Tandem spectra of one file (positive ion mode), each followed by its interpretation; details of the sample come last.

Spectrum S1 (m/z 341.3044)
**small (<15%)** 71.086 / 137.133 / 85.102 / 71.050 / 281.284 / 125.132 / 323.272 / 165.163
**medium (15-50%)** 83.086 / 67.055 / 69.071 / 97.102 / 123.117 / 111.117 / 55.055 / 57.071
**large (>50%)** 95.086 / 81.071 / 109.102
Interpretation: The ion is C21H41O3+. Elutes at 6.5 min.
Fragment ions: 137.133: C10H17+; 123.117: C9H15+; 111.117: C8H15+; 109.102: C8H13+; 97.102: C7H13+; 95.086: C7H11+; 85.102: C6H13+; 83.086: C6H11+; 81.071: C6H9+; 71.086: C5H11+; 71.050: C4H7O+; 69.071: C5H9+; 67.055: C5H7+; 57.071: C4H9+; 55.055: C4H7+

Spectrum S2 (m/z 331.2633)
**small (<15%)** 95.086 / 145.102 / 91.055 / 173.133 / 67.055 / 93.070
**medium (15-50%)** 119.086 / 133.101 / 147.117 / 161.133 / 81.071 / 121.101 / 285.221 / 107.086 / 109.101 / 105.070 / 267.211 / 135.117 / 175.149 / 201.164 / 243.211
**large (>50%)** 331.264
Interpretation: The ion is C22H35O2+. Elutes at 7.0 min.
Fragment ions: 331.264: precursor; 285.221: C20H29O+; 267.211: C20H27+; 243.211: C18H27+; 201.164: C15H21+; 175.149: C13H19+; 173.133: C13H17+; 161.133: C12H17+; 147.117: C11H15+; 145.102: C11H13+; 135.117: C10H15+; 133.101: C10H13+; 121.101: C9H13+; 119.086: C9H11+; 109.101: C8H13+; 107.086: C8H11+; 105.070: C8H9+; 95.086: C7H11+; 93.070: C7H9+; 91.055: C7H7+; 81.071: C6H9+; 67.055: C5H7+

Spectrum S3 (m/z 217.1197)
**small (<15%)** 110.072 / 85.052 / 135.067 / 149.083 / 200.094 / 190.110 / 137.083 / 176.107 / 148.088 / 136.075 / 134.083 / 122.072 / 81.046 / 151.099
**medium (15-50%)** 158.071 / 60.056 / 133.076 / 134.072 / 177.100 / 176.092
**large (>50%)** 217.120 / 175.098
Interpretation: Ion C10H13N6+, likely [M+H]+ of C10H12N6; structure open. Elutes at 10.0 min.
Possible structures for C10H12N6 [M+H]+ (probability): 2-N-(4-methylphenyl)-1,3,5-triazine-2,4,6-triamine, Cc1ccc(Nc2nc(N)nc(N)n2)cc1: 0.10; 2-N-(3-methylphenyl)-1,3,5-triazine-2,4,6-triamine, Cc1cccc(Nc2nc(N)nc(N)n2)c1: 0.04; not listed: 0.86
Fragment ions: 217.120: precursor; 200.094: C10H10N5+; 190.110: C9H12N5+; 176.107: C9H12N4+•; 175.098: C9H11N4+; 158.071: C9H8N3+; 151.099: C7H11N4+; 149.083: C7H9N4+; 148.088: C8H10N3+; 137.083: C6H9N4+; 135.067: C6H7N4+; 134.072: C7H8N3+; 133.076: C8H9N2+; 122.072: C6H8N3+; 110.072: C5H8N3+; 81.046: C4H5N2+

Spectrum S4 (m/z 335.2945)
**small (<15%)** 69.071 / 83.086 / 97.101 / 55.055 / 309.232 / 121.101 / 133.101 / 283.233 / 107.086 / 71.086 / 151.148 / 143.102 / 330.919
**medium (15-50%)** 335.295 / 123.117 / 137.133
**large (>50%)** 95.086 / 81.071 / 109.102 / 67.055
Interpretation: The ion is C22H39O2+. Class: Fatty Acyls. Elutes at 7.0 min.
Fragment ions: 335.295: precursor; 137.133: C10H17+; 133.101: C10H13+; 123.117: C9H15+; 121.101: C9H13+; 109.102: C8H13+; 107.086: C8H11+; 97.101: C7H13+; 95.086: C7H11+; 83.086: C6H11+; 81.071: C6H9+; 71.086: C5H11+; 69.071: C5H9+; 67.055: C5H7+; 55.055: C4H7+

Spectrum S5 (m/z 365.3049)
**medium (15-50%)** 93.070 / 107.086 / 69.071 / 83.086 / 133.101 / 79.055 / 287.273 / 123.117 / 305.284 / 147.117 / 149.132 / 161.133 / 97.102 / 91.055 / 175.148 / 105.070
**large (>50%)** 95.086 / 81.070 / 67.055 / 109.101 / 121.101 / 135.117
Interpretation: The ion is C23H41O3+. Elutes at 6.8 min.
Fragment ions: 305.284: C21H37O+; 287.273: C21H35+; 175.148: C13H19+; 161.133: C12H17+; 149.132: C11H17+; 147.117: C11H15+; 135.117: C10H15+; 133.101: C10H13+; 123.117: C9H15+; 121.101: C9H13+; 109.101: C8H13+; 107.086: C8H11+; 105.070: C8H9+; 97.102: C7H13+; 95.086: C7H11+; 93.070: C7H9+; 91.055: C7H7+; 83.086: C6H11+; 81.070: C6H9+; 79.055: C6H7+; 69.071: C5H9+; 67.055: C5H7+

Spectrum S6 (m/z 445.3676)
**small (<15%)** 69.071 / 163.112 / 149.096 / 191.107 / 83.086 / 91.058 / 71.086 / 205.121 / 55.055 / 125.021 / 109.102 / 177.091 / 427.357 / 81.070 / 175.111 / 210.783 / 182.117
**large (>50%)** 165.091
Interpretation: The ion is C29H49O3+. Class: Prenol lipids. Elutes at 6.7 min.
Fragment ions: 427.357: C29H47O2+; 191.107: C12H15O2+; 177.091: C11H13O2+; 175.111: C12H15O+; 165.091: C10H13O2+; 163.112: C11H15O+; 149.096: C10H13O+; 109.102: C8H13+; 83.086: C6H11+; 81.070: C6H9+; 71.086: C5H11+; 69.071: C5H9+; 55.055: C4H7+

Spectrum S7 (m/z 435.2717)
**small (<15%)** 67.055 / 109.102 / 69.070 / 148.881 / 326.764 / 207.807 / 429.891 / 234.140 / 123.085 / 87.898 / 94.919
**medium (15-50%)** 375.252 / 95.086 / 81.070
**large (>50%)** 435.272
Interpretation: Ion C23H40NaO6+, likely [M+Na]+ of C23H40O6; structure open. Elutes at 6.7 min.
Possible structures for C23H40O6 [M+Na]+ (probability): 2,4-diacetyloxyheptadec-16-enyl acetate, C=CCCCCCCCCCCCC(CC(COC(C)=O)OC(C)=O)OC(C)=O: 0.23; not listed: 0.77
Fragment ions: 435.272: precursor; 375.252: C21H36NaO4+; 109.102: C8H13+; 95.086: C7H11+; 81.070: C6H9+; 69.070: C5H9+; 67.055: C5H7+

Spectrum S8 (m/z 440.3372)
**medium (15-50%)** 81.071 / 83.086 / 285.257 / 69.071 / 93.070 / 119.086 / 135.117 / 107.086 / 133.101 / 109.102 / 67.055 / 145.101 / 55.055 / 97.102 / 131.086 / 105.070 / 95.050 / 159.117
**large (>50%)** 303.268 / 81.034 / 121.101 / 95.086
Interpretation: Ion C25H46NO5+, likely [M+NH4]+ of C25H42O5; structure open. Class: Fatty Acyls. Elutes at 6.9 min.
Fragment ions: 303.268: C21H35O+; 159.117: C12H15+; 145.101: C11H13+; 135.117: C10H15+; 133.101: C10H13+; 131.086: C10H11+; 121.101: C9H13+; 119.086: C9H11+; 109.102: C8H13+; 107.086: C8H11+; 105.070: C8H9+; 97.102: C7H13+; 95.086: C7H11+; 95.050: C6H7O+; 93.070: C7H9+; 83.086: C6H11+; 81.071: C6H9+; 81.034: C5H5O+; 69.071: C5H9+; 67.055: C5H7+; 55.055: C4H7+

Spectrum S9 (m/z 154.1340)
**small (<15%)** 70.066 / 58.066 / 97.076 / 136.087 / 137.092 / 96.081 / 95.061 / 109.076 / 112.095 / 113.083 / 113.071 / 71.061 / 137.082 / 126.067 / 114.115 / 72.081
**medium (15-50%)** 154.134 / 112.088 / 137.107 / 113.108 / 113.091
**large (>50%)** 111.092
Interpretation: Ion C8H16N3+, likely [M+H]+ of C8H15N3; structure open. Elutes at 10.2 min.
Fragment ions: 154.134: precursor; 137.107: C8H13N2+; 113.108: C6H13N2+; 112.088: C5H10N3+; 111.092: C6H11N2+; 109.076: C6H9N2+; 97.076: C5H9N2+; 96.081: C6H10N+; 95.061: C5H7N2+; 71.061: C3H7N2+; 70.066: C4H8N+; 58.066: C3H8N+

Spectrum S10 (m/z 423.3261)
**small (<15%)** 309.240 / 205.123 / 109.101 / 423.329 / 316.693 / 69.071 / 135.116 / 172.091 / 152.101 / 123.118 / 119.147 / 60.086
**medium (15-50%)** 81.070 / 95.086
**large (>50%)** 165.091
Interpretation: The ion is C29H43O2+. Class: Prenol lipids. Elutes at 7.5 min.
Possible structures (probability): CC(C)=CCCC(C)=CC=CC(C)=CCCC1(C)CCc2c(C)c(O)c(C)c(C)c2O1 as [M+H]+: 0.22; Vatiquinone, CC(C)=CCCC(C)=CCCC(C)=CCCC(C)(O)CCC1=C(C)C(=O)C(C)=C(C)C1=O as [M+H-H2O]+: 0.21; not listed: 0.57
Fragment ions: 423.329: precursor; 205.123: C13H17O2+; 165.091: C10H13O2+; 123.118: C9H15+; 109.101: C8H13+; 95.086: C7H11+; 81.070: C6H9+; 69.071: C5H9+

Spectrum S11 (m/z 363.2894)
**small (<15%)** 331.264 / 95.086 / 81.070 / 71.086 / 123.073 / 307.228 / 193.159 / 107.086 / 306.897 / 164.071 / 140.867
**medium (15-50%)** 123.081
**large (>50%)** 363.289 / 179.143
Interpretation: The ion is best explained as C23H39O3+. Elutes at 7.2 min.
Fragment ions: 363.289: precursor; 331.264: C22H35O2+; 307.228: C19H31O3+; 193.159: C13H21O+; 179.143: C12H19O+; 123.081: C8H11O+; 107.086: C8H11+; 95.086: C7H11+; 81.070: C6H9+; 71.086: C5H11+

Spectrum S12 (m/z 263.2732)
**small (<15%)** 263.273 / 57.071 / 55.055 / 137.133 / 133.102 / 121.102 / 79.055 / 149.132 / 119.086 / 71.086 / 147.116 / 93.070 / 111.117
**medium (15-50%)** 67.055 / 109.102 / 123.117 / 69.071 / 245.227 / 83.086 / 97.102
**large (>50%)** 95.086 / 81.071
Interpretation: The ion is C19H35+. Elutes at 6.7 min.
Fragment ions: 263.273: precursor; 149.132: C11H17+; 137.133: C10H17+; 123.117: C9H15+; 121.102: C9H13+; 111.117: C8H15+; 109.102: C8H13+; 97.102: C7H13+; 95.086: C7H11+; 93.070: C7H9+; 83.086: C6H11+; 81.071: C6H9+; 79.055: C6H7+; 71.086: C5H11+; 69.071: C5H9+; 67.055: C5H7+; 57.071: C4H9+; 55.055: C4H7+

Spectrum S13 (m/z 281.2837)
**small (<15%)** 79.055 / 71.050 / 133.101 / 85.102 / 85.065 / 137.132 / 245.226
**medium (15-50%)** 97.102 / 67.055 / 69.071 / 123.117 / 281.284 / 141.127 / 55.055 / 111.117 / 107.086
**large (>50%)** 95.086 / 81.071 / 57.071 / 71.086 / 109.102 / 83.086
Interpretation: The ion is C19H37O+. Elutes at 6.7 min.
Fragment ions: 281.284: precursor; 141.127: C9H17O+; 137.132: C10H17+; 123.117: C9H15+; 111.117: C8H15+; 109.102: C8H13+; 107.086: C8H11+; 97.102: C7H13+; 95.086: C7H11+; 85.102: C6H13+; 85.065: C5H9O+; 83.086: C6H11+; 81.071: C6H9+; 79.055: C6H7+; 71.086: C5H11+; 71.050: C4H7O+; 69.071: C5H9+; 67.055: C5H7+; 57.071: C4H9+; 55.055: C4H7+

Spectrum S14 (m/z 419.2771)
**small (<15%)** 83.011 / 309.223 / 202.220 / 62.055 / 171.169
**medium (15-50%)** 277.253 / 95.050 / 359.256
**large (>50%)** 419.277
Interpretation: Ion C23H40NaO5+, likely [M+Na]+ of C23H40O5; structure open. Elutes at 7.0 min.
Fragment ions: 419.277: precursor; 359.256: C21H36NaO3+; 309.223: C22H29O+; 277.253: C19H33O+; 95.050: C6H7O+; 83.011: C2H4NaO2+

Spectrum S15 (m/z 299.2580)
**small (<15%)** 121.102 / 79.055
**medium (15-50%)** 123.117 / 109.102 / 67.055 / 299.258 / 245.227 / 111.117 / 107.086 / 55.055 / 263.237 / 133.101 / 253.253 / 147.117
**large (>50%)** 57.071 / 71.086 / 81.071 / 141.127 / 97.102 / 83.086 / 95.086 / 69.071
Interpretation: The ion is C18H35O3+. Class: Fatty Acyls. Elutes at 6.6 min.
Fragment ions: 299.258: precursor; 263.237: C18H31O+; 253.253: C17H33O+; 245.227: C18H29+; 147.117: C11H15+; 141.127: C9H17O+; 133.101: C10H13+; 123.117: C9H15+; 121.102: C9H13+; 111.117: C8H15+; 109.102: C8H13+; 107.086: C8H11+; 97.102: C7H13+; 95.086: C7H11+; 83.086: C6H11+; 81.071: C6H9+; 79.055: C6H7+; 71.086: C5H11+; 69.071: C5H9+; 67.055: C5H7+; 57.071: C4H9+; 55.055: C4H7+

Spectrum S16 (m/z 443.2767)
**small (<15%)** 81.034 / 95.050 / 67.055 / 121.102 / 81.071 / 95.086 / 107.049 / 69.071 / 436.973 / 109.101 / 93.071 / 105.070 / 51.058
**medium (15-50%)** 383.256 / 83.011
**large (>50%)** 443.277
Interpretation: Ion C25H40NaO5+, likely [M+Na]+ of C25H40O5; structure open. Elutes at 6.8 min.
Fragment ions: 443.277: precursor; 383.256: C23H36NaO3+; 121.102: C9H13+; 109.101: C8H13+; 107.049: C7H7O+; 105.070: C8H9+; 95.086: C7H11+; 95.050: C6H7O+; 93.071: C7H9+; 83.011: C2H4NaO2+; 81.071: C6H9+; 81.034: C5H5O+; 69.071: C5H9+; 67.055: C5H7+

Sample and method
Species: Homo sapiens
Mass spectrometer: Q Exactive
Study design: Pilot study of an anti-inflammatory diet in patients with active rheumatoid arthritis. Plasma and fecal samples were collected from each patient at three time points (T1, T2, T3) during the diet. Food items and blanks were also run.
Treatment: anti-inflammatory diet
Time: visit T1
Material: feces
Clinical group: rheumatoid arthritis
Method: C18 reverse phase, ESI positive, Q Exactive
Extract: methanol-water (1:1)
Project: Pilot Anti-inflammatory Diet in Rheumatoid Arthritis Patients with Active Disease
Tags: rheumatoid arthritis, diet
